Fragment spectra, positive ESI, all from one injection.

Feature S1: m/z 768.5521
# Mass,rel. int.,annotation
184.0735,47,C5H15NO4P+
341.3059,110,C21H41O3+
627.5345,999,C41H71O4+
768.5576,652,C43H79NO8P+ (precursor)
Assignment: Composition C43H79NO8P+; not identified further. Likely class: Glycerophospholipids. Estimated probability 0.93. RT = 423 s

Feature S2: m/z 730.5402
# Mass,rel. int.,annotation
184.0728,142,C5H15NO4P+
185.0756,11,
264.2692,23,C18H34N+
265.2686,17,
531.5343,12,
549.5518,19,
550.5419,48,
568.5712,22,
587.5364,19,
589.5180,513,C38H69O4+
712.6029,174,
730.5428,999,C40H77NO8P+ (precursor)
Assignment: Composition C40H77NO8P+; not identified further. Likely class: Glycerophospholipids. Estimated probability 0.98. RT = 407 s

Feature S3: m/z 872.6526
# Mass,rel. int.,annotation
184.0735,127,C5H15NO4P+
309.2807,16,C20H37O2+
687.6368,24,
772.6240,5,
785.6568,43,C50H90O4P+ (loss of C2HNO3)
788.6141,21,C51H83NO3P+ (loss of CH8O4)
789.6225,106,C51H84NO3P+•
813.5610,6,
813.6017,6,
814.6317,245,
872.6537,999,C52H91NO7P+ (precursor)
Assignment: ether phosphatidylcholine; PC O-44:8; C52H90NO7P; [M+H]+. Sum composition; the individual chains are not resolved. RT = 454 s

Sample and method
Run type: pooled QC
Method: positive mode
Data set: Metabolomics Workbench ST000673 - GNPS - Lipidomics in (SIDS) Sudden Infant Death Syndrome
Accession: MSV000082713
